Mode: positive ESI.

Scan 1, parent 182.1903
55.055 67 C4H7+ (C8H17N lost)
56.943 23
67.055 11 C5H7+ (C7H17N lost)
69.070 11 C5H9+ (C7H15N lost)
72.938 48
81.070 16 C6H9+ (C6H15N lost)
83.086 182 C6H11+ (C6H13N lost)
84.089 13
90.948 22
93.070 13 C7H9+ (C5H15N lost)
95.086 15 C7H11+ (C5H13N lost)
97.969 20
99.044 12
100.112 240 C6H14N+ (C6H10 lost)
101.116 18
105.070 10
113.964 141
123.080 14
125.060 13
128.144 10 C8H18N+ (C4H6 lost)
129.070 17
131.974 45
137.096 13
139.982 8
141.070 11
141.959 25
142.078 12
143.086 23
155.086 24
157.101 25
159.969 42
165.091 10
167.085 8
168.094 24
170.109 10
182.190 999 C12H24N+ (precursor)
Result: The ion is C12H24N+. Likely class: Organonitrogen compounds. RT = 5.8 min

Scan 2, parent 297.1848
69.071 42 C5H9+
81.070 57 C6H9+
93.070 130 C7H9+
95.086 93 C7H11+
105.070 35
107.086 100 C8H11+ (C12H14O2 lost)
109.101 42 C8H13+ (C12H12O2 lost)
119.086 81 C9H11+ (C11H14O2 lost)
121.101 56
131.086 152
133.101 67
143.086 61 C11H11+ (C9H14O2 lost)
145.101 999
146.105 122
155.086 61 C12H11+ (C8H14O2 lost)
157.101 115 C12H13+ (C8H12O2 lost)
159.117 37
169.101 97 C13H13+ (C7H12O2 lost)
171.117 66 C13H15+ (C7H10O2 lost)
181.101 69 C14H13+ (C6H12O2 lost)
183.117 85 C14H15+ (C6H10O2 lost)
195.117 353 C15H15+ (C5H10O2 lost)
196.121 75
197.132 58 C15H17+ (C5H8O2 lost)
209.132 172 C16H17+ (C4H8O2 lost)
210.137 35
211.148 84 C16H19+ (C4H6O2 lost)
223.148 39
236.156 310 C18H20+•
237.162 151
251.179 374 C19H23+ (CH2O2 lost)
252.183 87
253.194 71
282.161 256 C19H22O2+•
283.164 71
297.185 982 C20H25O2+ (precursor)
Result: The ion is C20H25O2+. Likely class: Prenol lipids. RT = 5.9 min

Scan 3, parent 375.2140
57.071 330 C4H9+
67.055 380 C5H7+
69.034 286 C4H5O+
69.071 556 C5H9+
74.097 946
81.071 788 C6H9+
93.070 671 C7H9+
95.086 999 C7H11+
105.070 467 C8H9+
107.086 809 C8H11+
109.065 325 C7H9O+
109.102 611 C8H13+
119.086 706 C9H11+
121.065 307 C8H9O+
121.101 724
131.085 410
133.101 572
135.081 319 C9H11O+
135.117 272
137.060 282 C8H9O2+
145.101 518
151.039 304 C8H7O3+
157.101 294 C12H13+
159.117 367
161.132 308 C12H17+
163.075 309 C10H11O2+
171.117 273 C13H15+
223.074 311
251.069 381
279.064 481
297.184 297 C20H25O2+ (H7NaO3 lost)
303.065 298
307.059 272
331.059 347
359.054 330
375.216 992 C20H32NaO5+ (precursor)
Result: Likely formula C20H32O5 ([M+Na]+, ion C20H32NaO5+). RT = 5.9 min

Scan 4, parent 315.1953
59.050 273 C3H7O+
81.070 150 C6H9+
93.070 126 C7H9+
95.086 217 C7H11+
105.070 142 C8H9+
107.086 208 C8H11+
109.101 179 C8H13+
121.101 175
123.117 154
131.086 273
133.101 145
145.101 205
147.080 143
147.117 150
149.096 268 C10H13O+ (C10H14O2 lost)
155.085 179 C12H11+ (C8H16O3 lost)
157.101 213 C12H13+ (C8H14O3 lost)
163.112 150
169.101 126 C13H13+ (C7H14O3 lost)
171.117 173 C13H15+ (C7H12O3 lost)
175.111 207 C12H15O+ (C8H12O2 lost)
183.117 174 C14H15+ (C6H12O3 lost)
187.112 118
189.127 150 C13H17O+ (C7H10O2 lost)
195.117 233 C15H15+ (C5H12O3 lost)
197.132 173
211.148 384 C16H19+ (C4H8O3 lost)
215.143 116
251.179 447 C19H23+ (CH2O2 + H2O lost)
253.195 318
269.190 622 C19H25O+ (CH2O2 lost)
270.193 171
271.205 340
297.185 999 C20H25O2+ (H2O lost)
298.188 267
299.200 201
Result: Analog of 9-hydroxy-7-(2-hydroxypropan-2-yl)-1,4a-dimethyl-2,3,4,9,10,10a-hexahydrophenanthrene-1-carboxylic acid (CC(C)(O)c1ccc2c(c1)C(O)CC1C(C)(C(=O)O)CCCC21C); mass difference -18.0106, -H2O. That gives C20H27O3+. The scaffold is a hypothesis. RT = 5.9 min

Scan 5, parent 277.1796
67.055 85 C5H7+
79.055 56 C6H7+ (C11H18O3 lost)
81.070 199 C6H9+ (C11H16O3 lost)
93.070 113 C7H9+ (C10H16O3 lost)
95.086 226 C7H11+ (C10H14O3 lost)
97.065 216 C6H9O+ (C11H16O2 lost)
105.070 75 C8H9+ (C9H16O3 lost)
107.049 62 C7H7O+ (C10H18O2 lost)
107.086 114 C8H11+ (C9H14O3 lost)
109.065 583 C7H9O+ (C10H16O2 lost)
109.101 116 C8H13+ (C9H12O3 lost)
111.081 164 C7H11O+ (C10H14O2 lost)
119.086 73 C9H11+ (C8H14O3 lost)
121.065 98 C8H9O+ (C9H16O2 lost)
121.101 797
122.105 88
123.081 999 C8H11O+ (C9H14O2 lost)
123.117 82
124.084 89
131.086 90
135.117 103
139.112 289 C9H15O+ (C8H10O2 lost)
147.117 72
149.096 129 C10H13O+ (C7H12O2 lost)
157.101 99 C12H13+ (C5H12O3 lost)
161.132 89 C12H17+ (C5H8O3 lost)
167.107 146 C10H15O2+ (C7H10O lost)
171.117 54 C13H15+ (C4H10O3 lost)
173.132 210 C13H17+ (C4H8O3 lost)
203.143 55 C14H19O+ (C3H6O2 lost)
213.164 369 C16H21+ (CH2O2 + H2O lost)
214.167 76
231.174 866 C16H23O+ (CH2O2 lost)
232.178 184
259.169 56 C17H23O2+ (H2O lost)
277.180 776 C17H25O3+ (precursor)
Result: Likely formula C17H24O3 ([M+H]+, ion C17H25O3+). RT = 5.9 min.
Chance of each structure for C17H24O3 [M+H]+: 13-Keto-8(14)-Podocarpen-18-oic acid, CC1(C(=O)O)CCCC2(C)C3CCC(=O)C=C3CCC12, p=55%; CC1(C(=O)O)CCC2C(CCC3=CC(=O)CCC32C)C1, p=4%; CC(C)=C1CC(C)(C(=O)O)C23CCCC12CC(=O)CC3, p=3%; none of these, p=38%

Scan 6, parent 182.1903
55.055 74 C4H7+ (C8H17N lost)
56.943 23
67.055 12 C5H7+ (C7H17N lost)
69.070 12 C5H9+ (C7H15N lost)
71.050 10
72.938 48
81.070 16 C6H9+ (C6H15N lost)
83.086 212 C6H11+ (C6H13N lost)
84.089 14
90.948 22
93.070 13 C7H9+ (C5H15N lost)
95.086 20 C7H11+ (C5H13N lost)
97.065 9
97.969 23
99.045 12
100.112 215 C6H14N+ (C6H10 lost)
101.115 9
105.070 10
113.964 148
123.080 15
123.117 9
125.060 13
128.144 8
129.070 19
131.974 62
141.958 25
142.078 15
143.086 35
155.086 29
155.975 10
157.102 32
159.969 43
165.091 9
168.093 21
170.109 12
182.190 999 C12H24N+ (precursor)
Result: The ion is C12H24N+. Likely class: Organonitrogen compounds. RT = 5.9 min

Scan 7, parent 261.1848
81.070 161 C6H9+ (C11H16O2 lost)
83.086 74 C6H11+ (C11H14O2 lost)
93.070 123 C7H9+ (C10H16O2 lost)
95.086 193 C7H11+ (C10H14O2 lost)
97.065 79 C6H9O+ (C11H16O lost)
105.070 140 C8H9+ (C9H16O2 lost)
107.050 77 C7H7O+ (C10H18O lost)
107.086 127 C8H11+ (C9H14O2 lost)
109.065 120 C7H9O+ (C10H16O lost)
109.101 122 C8H13+ (C9H12O2 lost)
119.086 163 C9H11+ (C8H14O2 lost)
121.101 104
123.080 95 C8H11O+ (C9H14O lost)
123.117 86
131.086 103
133.101 140
135.080 127 C9H11O+ (C8H14O lost)
143.086 142 C11H11+ (C6H14O2 lost)
145.101 225
147.080 210 C10H11O+ (C7H14O lost)
147.117 101
149.096 201 C10H13O+ (C7H12O lost)
157.101 90 C12H13+ (C5H12O2 lost)
159.080 129 C11H11O+ (C6H14O lost)
159.117 153
161.096 182 C11H13O+ (C6H12O lost)
161.132 90 C12H17+ (C5H8O2 lost)
173.096 178 C12H13O+ (C5H12O lost)
175.112 103 C12H15O+ (C5H10O lost)
185.133 136 C14H17+ (C3H8O2 lost)
187.112 124 C13H15O+ (C4H10O lost)
201.128 135 C14H17O+ (C3H8O lost)
203.143 99 C14H19O+ (C3H6O lost)
218.233 76
243.174 269 C17H23O+ (H2O lost)
261.185 999 C17H25O2+ (precursor)
Result: The ion is C17H25O2+. RT = 6.0 min

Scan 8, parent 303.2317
69.071 100 C5H9+
81.070 268 C6H9+
83.086 98 C6H11+
93.070 200 C7H9+
95.086 224 C7H11+
105.070 126 C8H9+ (C12H22O2 lost)
107.086 226 C8H11+ (C12H20O2 lost)
109.101 271 C8H13+ (C12H18O2 lost)
119.086 104 C9H11+ (C11H20O2 lost)
121.101 252
123.117 387
131.086 138
133.101 221
135.080 109 C9H11O+ (C11H20O lost)
135.117 123
145.101 123
147.080 251 C10H11O+ (C10H20O lost)
147.117 287
149.096 249 C10H13O+ (C10H18O lost)
159.117 159
161.132 111 C12H17+ (C8H14O2 lost)
163.112 319 C11H15O+ (C9H16O lost)
173.133 146 C13H17+ (C7H14O2 lost)
175.112 107 C12H15O+ (C8H16O lost)
185.133 115 C14H17+ (C6H14O2 lost)
189.127 140 C13H17O+ (C7H14O lost)
195.138 126 C12H19O2+ (C8H12 lost)
197.132 113
199.148 122 C15H19+ (C5H12O2 lost)
217.159 134 C15H21O+ (C5H10O lost)
229.159 111 C16H21O+ (C4H10O lost)
255.210 285 C19H27+ (CH4O2 lost)
267.210 100 C20H27+ (2 H2O lost)
273.221 150 C19H29O+ (CH2O lost)
285.221 214 C20H29O+ (H2O lost)
303.231 999 C20H31O2+ (precursor)
Result: The ion is C20H31O2+. Likely class: Prenol lipids. RT = 6.0 min

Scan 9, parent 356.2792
69.071 111 C5H9+
74.097 112
81.070 282 C6H9+
93.070 241 C7H9+
95.086 306 C7H11+
105.070 120 C8H9+
107.086 197 C8H11+
109.101 276 C8H13+
119.086 136 C9H11+
121.101 303
123.117 283
131.086 193
133.101 292
135.117 133
137.060 176 C8H9O2+
145.101 143
147.117 318
149.096 202 C10H13O+
151.112 102 C10H15O+
159.117 336
161.133 120 C12H17+ (C8H21NO4 lost)
173.132 351 C13H17+ (C7H21NO4 lost)
185.133 122 C14H17+ (C6H21NO4 lost)
195.138 203 C12H19O2+ (C8H19NO2 lost)
201.163 135
215.179 173
225.163 129 C17H21+ (C3H17NO4 lost)
233.190 133
255.210 345 C19H27+ (CH11NO4 lost)
267.210 180 C20H27+ (H11NO4 lost)
273.221 306 C19H29O+ (CH9NO3 lost)
285.221 423 C20H29O+ (H9NO3 lost)
286.224 128
303.231 999 C20H31O2+ (2 H2O + NH3 lost)
304.235 257
321.243 138 C20H33O3+ (H2O + NH3 lost)
Result: The ion is C20H38NO4+. RT = 6.0 min

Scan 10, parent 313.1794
69.070 43 C5H9+
81.070 65 C6H9+
93.070 53 C7H9+
95.086 74 C7H11+
107.086 65 C8H11+
109.101 38
121.101 49
131.086 58
143.085 45 C11H11+ (C9H14O3 lost)
145.065 101 C10H9O+ (C10H16O2 lost)
145.101 58
147.080 57 C10H11O+ (C10H14O2 lost)
149.096 32
157.101 97 C12H13+ (C8H12O3 lost)
159.080 999 C11H11O+ (C9H14O2 lost)
160.084 121
161.097 37
169.101 49 C13H13+ (C7H12O3 lost)
171.080 41 C12H11O+ (C8H14O2 lost)
171.117 49 C13H15+ (C7H10O3 lost)
183.117 40
185.096 658 C13H13O+ (C7H12O2 lost)
186.099 112
187.112 51 C13H15O+ (C7H10O2 lost)
195.117 30
197.096 95 C14H13O+ (C6H12O2 lost)
197.131 32
211.112 133 C15H15O+ (C5H10O2 lost)
251.179 40
252.151 75
267.174 160 C19H23O+ (CH2O2 lost)
268.177 44
269.189 75
313.179 763 C20H25O3+ (precursor)
Result: The ion is C20H25O3+. Likely class: Prenol lipids. RT = 6.0 min

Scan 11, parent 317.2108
59.050 125 C3H7O+
81.070 109 C6H9+
93.070 95 C7H9+
95.086 148 C7H11+
105.070 75 C8H9+
107.086 142 C8H11+
109.101 164 C8H13+
119.086 65 C9H11+ (C11H18O3 lost)
121.101 148
123.117 113
131.086 176
133.101 117
143.086 73 C11H11+ (C9H18O3 lost)
145.101 113
147.080 66 C10H11O+ (C10H18O2 lost)
147.117 110
149.096 167 C10H13O+ (C10H16O2 lost)
155.085 62 C12H11+ (C8H18O3 lost)
157.101 150 C12H13+ (C8H16O3 lost)
159.117 115
161.096 99 C11H13O+ (C9H16O2 lost)
163.112 75 C11H15O+ (C9H14O2 lost)
171.117 132 C13H15+ (C7H14O3 lost)
183.117 67 C14H15+ (C6H14O3 lost)
189.128 67 C13H17O+ (C7H12O2 lost)
197.132 119 C15H17+ (C5H12O3 lost)
203.107 999 C13H15O2+ (C7H14O lost)
204.110 153
211.148 84 C16H19+ (C4H10O3 lost)
215.107 90 C14H15O2+ (C6H14O lost)
215.143 81 C15H19O+ (C5H10O2 lost)
253.195 190 C19H25+ (CH2O2 + H2O lost)
271.205 137 C19H27O+ (CH2O2 lost)
299.200 158 C20H27O2+ (H2O lost)
303.232 70
317.211 535 C20H29O3+ (precursor)
Result: The ion is C20H29O3+. RT = 6.0 min

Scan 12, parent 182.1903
55.055 67 C4H7+ (C8H17N lost)
56.943 21
69.070 12 C5H9+ (C7H15N lost)
71.050 8
72.938 45
81.070 12 C6H9+ (C6H15N lost)
83.086 196 C6H11+ (C6H13N lost)
84.089 12
90.948 16
93.070 12 C7H9+ (C5H15N lost)
95.086 17 C7H11+ (C5H13N lost)
97.969 23
99.045 21
100.112 235 C6H14N+ (C6H10 lost)
101.116 17
109.101 15 C8H13+ (C4H11N lost)
113.964 160
123.080 16
123.117 10
125.060 13
129.070 17
130.967 10
131.974 64
137.096 16
141.959 19
142.078 15
143.086 27
148.977 8
155.085 22
157.101 28
159.969 43
165.091 10
167.085 9
168.093 21
170.109 12
182.190 999 C12H24N+ (precursor)
Result: The ion is C12H24N+. RT = 6.0 min

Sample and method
Source given for the study: environmental samples
Mass spectrometer: Q Exactive HF
Preparation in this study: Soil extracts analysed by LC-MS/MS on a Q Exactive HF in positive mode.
Run details: setting: forest; material: forest soil; method: positive mode LC-MS/MS, Q Exactive HF
Title: Tuebingen Forest Soil Meta-Metabolome
Accession: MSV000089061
